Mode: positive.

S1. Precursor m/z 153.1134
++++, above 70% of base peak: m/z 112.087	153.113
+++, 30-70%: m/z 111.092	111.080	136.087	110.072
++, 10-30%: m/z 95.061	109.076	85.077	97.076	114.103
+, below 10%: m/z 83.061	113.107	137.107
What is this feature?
Composition C7H13N4+; not identified further. Retention 9.7 min.
Annotated peaks: 83.061 C4H7N2+ (loss of C3H6N2); 85.077 C4H9N2+ (loss of C3H4N2); 95.061 C5H7N2+ (loss of C2H6N2); 97.076 C5H9N2+ (loss of C2H4N2); 109.076 C6H9N2+ (loss of CH4N2); 110.072 C5H8N3+ (loss of C2H5N); 111.092 C6H11N2+ (loss of CH2N2); 112.087 C5H10N3+ (loss of C2H3N); 113.107 C6H13N2+ (loss of CN2); 114.103 C5H12N3+ (loss of C2HN); 136.087 C7H10N3+ (loss of NH3); 153.113 C7H13N4+ precursor

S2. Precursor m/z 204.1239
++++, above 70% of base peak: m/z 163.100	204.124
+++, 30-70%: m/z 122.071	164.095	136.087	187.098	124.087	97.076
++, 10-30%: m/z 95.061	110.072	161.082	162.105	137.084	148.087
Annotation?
Composition C10H14N5+; not identified further. Retention 9.7 min.
Annotated peaks: 95.061 C5H7N2+; 97.076 C5H9N2+; 110.072 C5H8N3+ (loss of C5H6N2); 122.071 C6H8N3+ (loss of C4H6N2); 124.087 C6H10N3+ (loss of C4H4N2); 136.087 C7H10N3+ (loss of C3H4N2); 137.084 C6H9N4+ (loss of C4H5N); 148.087 C8H10N3+ (loss of C2H4N2); 161.082 C8H9N4+ (loss of C2H5N); 162.105 C9H12N3+ (loss of CH2N2); 163.100 C8H11N4+ (loss of C2H3N); 164.095 C7H10N5+ (loss of C3H4); 187.098 C10H11N4+ (loss of NH3); 204.124 C10H14N5+ precursor

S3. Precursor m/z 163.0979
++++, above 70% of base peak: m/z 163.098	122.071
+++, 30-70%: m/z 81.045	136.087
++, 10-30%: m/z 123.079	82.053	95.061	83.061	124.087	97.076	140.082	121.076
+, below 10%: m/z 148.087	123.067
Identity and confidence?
Composition C8H11N4+; not identified further. Retention 9.7 min.
Annotated peaks: 81.045 C4H5N2+ (loss of C4H6N2); 83.061 C4H7N2+ (loss of C4H4N2); 95.061 C5H7N2+ (loss of C3H4N2); 97.076 C5H9N2+ (loss of C3H2N2); 121.076 C7H9N2+ (loss of CH2N2); 122.071 C6H8N3+ (loss of C2H3N); 123.067 C5H7N4+ (loss of C3H4); 124.087 C6H10N3+ (loss of C2HN); 136.087 C7H10N3+ (loss of HCN); 163.098 C8H11N4+ precursor

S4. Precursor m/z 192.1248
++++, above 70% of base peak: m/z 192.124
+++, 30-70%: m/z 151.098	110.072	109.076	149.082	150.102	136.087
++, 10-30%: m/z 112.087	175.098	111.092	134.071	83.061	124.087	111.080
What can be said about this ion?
Composition C9H14N5+; not identified further. Retention 9.7 min.
Annotated peaks: 83.061 C4H7N2+; 109.076 C6H9N2+ (loss of C3H5N3); 110.072 C5H8N3+ (loss of C4H6N2); 111.092 C6H11N2+ (loss of C3H3N3); 112.087 C5H10N3+ (loss of C4H4N2); 124.087 C6H10N3+ (loss of C3H4N2); 134.071 C7H8N3+ (loss of C2H6N2); 136.087 C7H10N3+ (loss of C2H4N2); 149.082 C7H9N4+ (loss of C2H5N); 150.102 C8H12N3+ (loss of CH2N2); 151.098 C7H11N4+ (loss of C2H3N); 175.098 C9H11N4+ (loss of NH3); 192.124 C9H14N5+ precursor

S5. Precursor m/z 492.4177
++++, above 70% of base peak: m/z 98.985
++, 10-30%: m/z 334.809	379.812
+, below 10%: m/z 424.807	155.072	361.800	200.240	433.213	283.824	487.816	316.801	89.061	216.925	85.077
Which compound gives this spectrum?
Unknown. Retention 9.7 min.

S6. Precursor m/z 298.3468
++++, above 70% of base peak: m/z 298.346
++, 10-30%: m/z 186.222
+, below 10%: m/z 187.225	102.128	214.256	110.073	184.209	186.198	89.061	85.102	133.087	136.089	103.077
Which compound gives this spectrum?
Composition C20H44N+; not identified further. Class: Organonitrogen compounds. Retention 9.8 min.
Annotated peaks: 102.128 C6H16N+; 186.222 C12H28N+; 298.346 C20H44N+ precursor

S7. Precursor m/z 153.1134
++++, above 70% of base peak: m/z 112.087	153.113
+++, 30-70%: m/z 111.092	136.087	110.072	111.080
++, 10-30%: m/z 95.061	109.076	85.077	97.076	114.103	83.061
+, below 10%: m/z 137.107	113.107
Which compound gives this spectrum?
Composition C7H13N4+; not identified further. Retention 9.8 min.
Annotated peaks: 83.061 C4H7N2+ (loss of C3H6N2); 85.077 C4H9N2+ (loss of C3H4N2); 95.061 C5H7N2+ (loss of C2H6N2); 97.076 C5H9N2+ (loss of C2H4N2); 109.076 C6H9N2+ (loss of CH4N2); 110.072 C5H8N3+ (loss of C2H5N); 111.092 C6H11N2+ (loss of CH2N2); 112.087 C5H10N3+ (loss of C2H3N); 113.107 C6H13N2+ (loss of CN2); 114.103 C5H12N3+ (loss of C2HN); 136.087 C7H10N3+ (loss of NH3); 153.113 C7H13N4+ precursor

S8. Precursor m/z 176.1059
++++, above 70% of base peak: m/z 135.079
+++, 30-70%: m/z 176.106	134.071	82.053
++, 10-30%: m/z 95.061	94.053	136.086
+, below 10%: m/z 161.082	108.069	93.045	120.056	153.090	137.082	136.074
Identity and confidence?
Unknown. Retention 9.8 min.

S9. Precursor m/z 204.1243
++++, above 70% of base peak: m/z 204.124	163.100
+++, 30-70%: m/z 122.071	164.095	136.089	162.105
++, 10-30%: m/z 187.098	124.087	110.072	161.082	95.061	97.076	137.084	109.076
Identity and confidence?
Composition C10H14N5+; not identified further. Retention 9.8 min.
Annotated peaks: 95.061 C5H7N2+; 97.076 C5H9N2+; 109.076 C6H9N2+ (loss of C4H5N3); 110.072 C5H8N3+ (loss of C5H6N2); 122.071 C6H8N3+ (loss of C4H6N2); 124.087 C6H10N3+ (loss of C4H4N2); 136.089 C7H10N3+ (loss of C3H4N2); 137.084 C6H9N4+ (loss of C4H5N); 161.082 C8H9N4+ (loss of C2H5N); 162.105 C9H12N3+ (loss of CH2N2); 163.100 C8H11N4+ (loss of C2H3N); 164.095 C7H10N5+ (loss of C3H4); 187.098 C10H11N4+ (loss of NH3); 204.124 C10H14N5+ precursor

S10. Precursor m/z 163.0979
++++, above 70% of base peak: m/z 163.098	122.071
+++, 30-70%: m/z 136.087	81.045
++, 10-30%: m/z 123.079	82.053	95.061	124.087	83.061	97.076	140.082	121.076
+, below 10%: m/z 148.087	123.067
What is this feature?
Composition C8H11N4+; not identified further. Retention 9.8 min.
Annotated peaks: 81.045 C4H5N2+ (loss of C4H6N2); 83.061 C4H7N2+ (loss of C4H4N2); 95.061 C5H7N2+ (loss of C3H4N2); 97.076 C5H9N2+ (loss of C3H2N2); 121.076 C7H9N2+ (loss of CH2N2); 122.071 C6H8N3+ (loss of C2H3N); 123.067 C5H7N4+ (loss of C3H4); 124.087 C6H10N3+ (loss of C2HN); 136.087 C7H10N3+ (loss of HCN); 163.098 C8H11N4+ precursor

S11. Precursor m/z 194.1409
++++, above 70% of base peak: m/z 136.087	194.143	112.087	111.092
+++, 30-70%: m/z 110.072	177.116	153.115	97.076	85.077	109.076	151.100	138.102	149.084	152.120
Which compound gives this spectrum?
Composition C9H16N5+; not identified further. Retention 9.8 min.
Annotated peaks: 85.077 C4H9N2+; 97.076 C5H9N2+ (loss of C4H7N3); 109.076 C6H9N2+ (loss of C3H7N3); 110.072 C5H8N3+ (loss of C4H8N2); 111.092 C6H11N2+ (loss of C3H5N3); 112.087 C5H10N3+ (loss of C4H6N2); 136.087 C7H10N3+ (loss of C2H6N2); 138.102 C7H12N3+ (loss of C2H4N2); 149.084 C7H9N4+ (loss of C2H7N); 151.100 C7H11N4+ (loss of C2H5N); 152.120 C8H14N3+ (loss of CH2N2); 153.115 C7H13N4+ (loss of C2H3N); 177.116 C9H13N4+ (loss of NH3); 194.143 C9H16N5+ precursor

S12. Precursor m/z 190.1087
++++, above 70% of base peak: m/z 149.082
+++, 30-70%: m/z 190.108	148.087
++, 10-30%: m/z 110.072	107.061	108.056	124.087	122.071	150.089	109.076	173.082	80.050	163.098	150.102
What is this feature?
Composition C9H12N5+; not identified further. Retention 9.8 min.
Annotated peaks: 80.050 C5H6N+; 107.061 C6H7N2+ (loss of C3H5N3); 108.056 C5H6N3+ (loss of C4H6N2); 109.076 C6H9N2+ (loss of C3H3N3); 110.072 C5H8N3+ (loss of C4H4N2); 122.071 C6H8N3+ (loss of C3H4N2); 124.087 C6H10N3+ (loss of C3H2N2); 148.087 C8H10N3+ (loss of CH2N2); 149.082 C7H9N4+ (loss of C2H3N); 150.102 C8H12N3+ (loss of CN2); 163.098 C8H11N4+ (loss of HCN); 173.082 C9H9N4+ (loss of NH3); 190.108 C9H12N5+ precursor

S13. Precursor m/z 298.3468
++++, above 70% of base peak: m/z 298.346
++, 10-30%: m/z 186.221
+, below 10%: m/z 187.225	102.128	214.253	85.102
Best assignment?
Composition C20H44N+; not identified further. Class: Organonitrogen compounds. Retention 9.8 min.
Annotated peaks: 102.128 C6H16N+; 186.221 C12H28N+; 298.346 C20H44N+ precursor

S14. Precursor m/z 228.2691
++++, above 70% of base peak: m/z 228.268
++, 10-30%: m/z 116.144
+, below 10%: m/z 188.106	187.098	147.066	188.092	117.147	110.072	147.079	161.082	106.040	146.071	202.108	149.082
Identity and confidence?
Composition C15H34N+; not identified further. Class: Organonitrogen compounds. Retention 9.9 min.
Annotated peaks: 116.144 C7H18N+; 228.268 C15H34N+ precursor

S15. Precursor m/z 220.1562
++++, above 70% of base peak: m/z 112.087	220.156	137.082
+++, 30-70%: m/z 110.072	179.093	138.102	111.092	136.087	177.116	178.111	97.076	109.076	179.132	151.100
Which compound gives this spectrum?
Tentative composition C11H18N5+. Retention 9.9 min.
Annotated peaks: 97.076 C5H9N2+; 109.076 C6H9N2+; 110.072 C5H8N3+; 111.092 C6H11N2+; 112.087 C5H10N3+; 136.087 C7H10N3+ (loss of C4H8N2); 137.082 C6H9N4+ (loss of C5H9N); 138.102 C7H12N3+ (loss of C4H6N2); 151.100 C7H11N4+ (loss of C4H7N); 177.116 C9H13N4+ (loss of C2H5N); 178.111 C8H12N5+ (loss of C3H6); 179.132 C9H15N4+ (loss of C2H3N); 220.156 C11H18N5+ precursor

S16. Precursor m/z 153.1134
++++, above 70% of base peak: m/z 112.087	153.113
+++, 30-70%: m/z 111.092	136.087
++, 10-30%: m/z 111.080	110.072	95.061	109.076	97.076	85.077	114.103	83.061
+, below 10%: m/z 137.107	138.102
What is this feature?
Composition C7H13N4+; not identified further. Retention 9.9 min.
Annotated peaks: 83.061 C4H7N2+ (loss of C3H6N2); 85.077 C4H9N2+ (loss of C3H4N2); 95.061 C5H7N2+ (loss of C2H6N2); 97.076 C5H9N2+ (loss of C2H4N2); 109.076 C6H9N2+ (loss of CH4N2); 110.072 C5H8N3+ (loss of C2H5N); 111.092 C6H11N2+ (loss of CH2N2); 112.087 C5H10N3+ (loss of C2H3N); 114.103 C5H12N3+ (loss of C2HN); 136.087 C7H10N3+ (loss of NH3); 153.113 C7H13N4+ precursor

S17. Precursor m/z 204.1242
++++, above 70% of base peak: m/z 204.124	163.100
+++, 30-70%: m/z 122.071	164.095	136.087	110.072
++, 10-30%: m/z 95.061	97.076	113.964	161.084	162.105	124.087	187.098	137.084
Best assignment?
Composition C10H14N5+; not identified further. Retention 9.9 min.
Annotated peaks: 95.061 C5H7N2+; 97.076 C5H9N2+; 110.072 C5H8N3+ (loss of C5H6N2); 122.071 C6H8N3+ (loss of C4H6N2); 124.087 C6H10N3+ (loss of C4H4N2); 136.087 C7H10N3+ (loss of C3H4N2); 137.084 C6H9N4+ (loss of C4H5N); 161.084 C8H9N4+ (loss of C2H5N); 162.105 C9H12N3+ (loss of CH2N2); 163.100 C8H11N4+ (loss of C2H3N); 164.095 C7H10N5+ (loss of C3H4); 187.098 C10H11N4+ (loss of NH3); 204.124 C10H14N5+ precursor

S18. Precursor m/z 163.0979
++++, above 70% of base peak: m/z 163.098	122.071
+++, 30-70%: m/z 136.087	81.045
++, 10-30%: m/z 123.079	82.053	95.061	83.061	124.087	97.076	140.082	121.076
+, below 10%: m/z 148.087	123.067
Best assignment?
Composition C8H11N4+; not identified further. Retention 9.9 min.
Annotated peaks: 81.045 C4H5N2+ (loss of C4H6N2); 83.061 C4H7N2+ (loss of C4H4N2); 95.061 C5H7N2+ (loss of C3H4N2); 97.076 C5H9N2+ (loss of C3H2N2); 121.076 C7H9N2+ (loss of CH2N2); 122.071 C6H8N3+ (loss of C2H3N); 123.067 C5H7N4+ (loss of C3H4); 124.087 C6H10N3+ (loss of C2HN); 136.087 C7H10N3+ (loss of HCN); 163.098 C8H11N4+ precursor

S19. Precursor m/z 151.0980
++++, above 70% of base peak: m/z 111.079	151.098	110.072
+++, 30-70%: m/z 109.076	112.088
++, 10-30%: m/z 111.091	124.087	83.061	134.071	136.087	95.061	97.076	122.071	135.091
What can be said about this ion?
Composition C7H11N4+; not identified further. Retention 9.9 min.
Annotated peaks: 83.061 C4H7N2+ (loss of C3H4N2); 95.061 C5H7N2+ (loss of C2H4N2); 97.076 C5H9N2+ (loss of C2H2N2); 109.076 C6H9N2+ (loss of CH2N2); 110.072 C5H8N3+ (loss of C2H3N); 111.091 C6H11N2+ (loss of CN2); 112.088 C5H10N3+ (loss of C2HN); 122.071 C6H8N3+ (loss of CH3N); 124.087 C6H10N3+ (loss of HCN); 134.071 C7H8N3+ (loss of NH3); 151.098 C7H11N4+ precursor

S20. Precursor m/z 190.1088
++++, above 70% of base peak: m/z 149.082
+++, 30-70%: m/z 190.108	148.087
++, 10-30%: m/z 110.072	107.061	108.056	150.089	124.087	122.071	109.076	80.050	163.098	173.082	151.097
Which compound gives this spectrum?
Composition C9H12N5+; not identified further. Retention 9.9 min.
Annotated peaks: 80.050 C5H6N+; 107.061 C6H7N2+ (loss of C3H5N3); 108.056 C5H6N3+ (loss of C4H6N2); 109.076 C6H9N2+ (loss of C3H3N3); 110.072 C5H8N3+ (loss of C4H4N2); 122.071 C6H8N3+ (loss of C3H4N2); 124.087 C6H10N3+ (loss of C3H2N2); 148.087 C8H10N3+ (loss of CH2N2); 149.082 C7H9N4+ (loss of C2H3N); 151.097 C7H11N4+ (loss of C2HN); 163.098 C8H11N4+ (loss of HCN); 173.082 C9H9N4+ (loss of NH3); 190.108 C9H12N5+ precursor

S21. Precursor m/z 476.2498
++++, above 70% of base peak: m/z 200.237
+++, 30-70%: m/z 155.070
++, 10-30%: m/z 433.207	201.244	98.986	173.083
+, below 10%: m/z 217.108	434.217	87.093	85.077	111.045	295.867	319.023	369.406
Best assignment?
Unknown. Retention 9.9 min.

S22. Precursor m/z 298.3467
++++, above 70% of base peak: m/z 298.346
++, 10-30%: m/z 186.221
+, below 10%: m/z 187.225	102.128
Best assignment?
Composition C20H44N+; not identified further. Class: Organonitrogen compounds. Retention 9.9 min.
Annotated peaks: 102.128 C6H16N+; 186.221 C12H28N+; 298.346 C20H44N+ precursor

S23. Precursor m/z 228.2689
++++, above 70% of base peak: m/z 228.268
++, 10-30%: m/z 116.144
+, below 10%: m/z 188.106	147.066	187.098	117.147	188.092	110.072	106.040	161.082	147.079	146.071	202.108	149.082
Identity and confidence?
Composition C15H34N+; not identified further. Class: Organonitrogen compounds. Retention 9.9 min.
Annotated peaks: 116.144 C7H18N+; 228.268 C15H34N+ precursor

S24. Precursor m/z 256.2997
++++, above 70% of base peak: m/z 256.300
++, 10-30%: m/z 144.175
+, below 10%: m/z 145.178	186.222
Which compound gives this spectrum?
Composition C17H38N+; not identified further. Class: Organonitrogen compounds. Retention 10.0 min.
Annotated peaks: 144.175 C9H22N+; 186.222 C12H28N+ (loss of C5H10); 256.300 C17H38N+ precursor

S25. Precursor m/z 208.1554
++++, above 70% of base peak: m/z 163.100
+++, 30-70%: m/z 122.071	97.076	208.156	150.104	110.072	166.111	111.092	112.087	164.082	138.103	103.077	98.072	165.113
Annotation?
Composition C10H18N5+; not identified further. Retention 10.0 min.
Annotated peaks: 97.076 C5H9N2+; 98.072 C4H8N3+; 110.072 C5H8N3+ (loss of C5H10N2); 111.092 C6H11N2+ (loss of C4H7N3); 112.087 C5H10N3+ (loss of C5H8N2); 122.071 C6H8N3+ (loss of C4H10N2); 138.103 C7H12N3+ (loss of C3H6N2); 150.104 C8H12N3+ (loss of C2H6N2); 163.100 C8H11N4+ (loss of C2H7N); 165.113 C8H13N4+ (loss of C2H5N); 166.111 C7H12N5+ (loss of C3H6); 208.156 C10H18N5+ precursor

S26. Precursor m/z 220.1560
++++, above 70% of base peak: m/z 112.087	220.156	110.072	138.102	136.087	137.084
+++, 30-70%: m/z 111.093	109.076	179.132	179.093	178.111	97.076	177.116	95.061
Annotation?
Tentative composition C11H18N5+. Retention 10.0 min.
Annotated peaks: 95.061 C5H7N2+; 97.076 C5H9N2+; 109.076 C6H9N2+; 110.072 C5H8N3+; 111.093 C6H11N2+; 112.087 C5H10N3+; 136.087 C7H10N3+ (loss of C4H8N2); 137.084 C6H9N4+ (loss of C5H9N); 138.102 C7H12N3+ (loss of C4H6N2); 177.116 C9H13N4+ (loss of C2H5N); 178.111 C8H12N5+ (loss of C3H6); 179.132 C9H15N4+ (loss of C2H3N); 220.156 C11H18N5+ precursor

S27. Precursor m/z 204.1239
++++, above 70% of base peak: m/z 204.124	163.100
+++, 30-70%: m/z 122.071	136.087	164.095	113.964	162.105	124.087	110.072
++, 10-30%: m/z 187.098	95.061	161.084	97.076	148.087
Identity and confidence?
Composition C10H14N5+; not identified further. Retention 10.0 min.
Annotated peaks: 95.061 C5H7N2+; 97.076 C5H9N2+; 110.072 C5H8N3+ (loss of C5H6N2); 122.071 C6H8N3+ (loss of C4H6N2); 124.087 C6H10N3+ (loss of C4H4N2); 136.087 C7H10N3+ (loss of C3H4N2); 148.087 C8H10N3+ (loss of C2H4N2); 161.084 C8H9N4+ (loss of C2H5N); 162.105 C9H12N3+ (loss of CH2N2); 163.100 C8H11N4+ (loss of C2H3N); 164.095 C7H10N5+ (loss of C3H4); 187.098 C10H11N4+ (loss of NH3); 204.124 C10H14N5+ precursor

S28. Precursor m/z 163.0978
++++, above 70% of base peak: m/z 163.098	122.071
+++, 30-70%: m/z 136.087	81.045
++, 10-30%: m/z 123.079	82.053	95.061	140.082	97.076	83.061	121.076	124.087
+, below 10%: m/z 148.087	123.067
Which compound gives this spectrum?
Composition C8H11N4+; not identified further. Retention 10.0 min.
Annotated peaks: 81.045 C4H5N2+ (loss of C4H6N2); 83.061 C4H7N2+ (loss of C4H4N2); 95.061 C5H7N2+ (loss of C3H4N2); 97.076 C5H9N2+ (loss of C3H2N2); 121.076 C7H9N2+ (loss of CH2N2); 122.071 C6H8N3+ (loss of C2H3N); 123.067 C5H7N4+ (loss of C3H4); 124.087 C6H10N3+ (loss of C2HN); 136.087 C7H10N3+ (loss of HCN); 163.098 C8H11N4+ precursor

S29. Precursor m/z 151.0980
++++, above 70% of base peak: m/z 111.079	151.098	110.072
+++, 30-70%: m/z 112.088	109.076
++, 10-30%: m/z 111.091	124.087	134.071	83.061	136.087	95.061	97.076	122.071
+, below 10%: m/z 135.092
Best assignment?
Composition C7H11N4+; not identified further. Retention 10.0 min.
Annotated peaks: 83.061 C4H7N2+ (loss of C3H4N2); 95.061 C5H7N2+ (loss of C2H4N2); 97.076 C5H9N2+ (loss of C2H2N2); 109.076 C6H9N2+ (loss of CH2N2); 110.072 C5H8N3+ (loss of C2H3N); 111.091 C6H11N2+ (loss of CN2); 112.088 C5H10N3+ (loss of C2HN); 122.071 C6H8N3+ (loss of CH3N); 124.087 C6H10N3+ (loss of HCN); 134.071 C7H8N3+ (loss of NH3); 151.098 C7H11N4+ precursor

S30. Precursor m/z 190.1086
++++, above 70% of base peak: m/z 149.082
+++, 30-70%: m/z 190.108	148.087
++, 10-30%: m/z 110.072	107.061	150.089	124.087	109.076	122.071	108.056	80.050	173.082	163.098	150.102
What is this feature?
Composition C9H12N5+; not identified further. Retention 10.0 min.
Annotated peaks: 80.050 C5H6N+; 107.061 C6H7N2+ (loss of C3H5N3); 108.056 C5H6N3+ (loss of C4H6N2); 109.076 C6H9N2+ (loss of C3H3N3); 110.072 C5H8N3+ (loss of C4H4N2); 122.071 C6H8N3+ (loss of C3H4N2); 124.087 C6H10N3+ (loss of C3H2N2); 148.087 C8H10N3+ (loss of CH2N2); 149.082 C7H9N4+ (loss of C2H3N); 150.102 C8H12N3+ (loss of CN2); 163.098 C8H11N4+ (loss of HCN); 173.082 C9H9N4+ (loss of NH3); 190.108 C9H12N5+ precursor

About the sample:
Species: Homo sapiens
MS platform: Q Exactive
Preparation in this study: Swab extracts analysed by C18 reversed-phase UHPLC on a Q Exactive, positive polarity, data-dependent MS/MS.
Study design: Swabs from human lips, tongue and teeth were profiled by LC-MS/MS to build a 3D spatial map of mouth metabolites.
Method: C18 RP-UHPLC, Q Exactive, positive mode
Material: mouth swab
Dataset: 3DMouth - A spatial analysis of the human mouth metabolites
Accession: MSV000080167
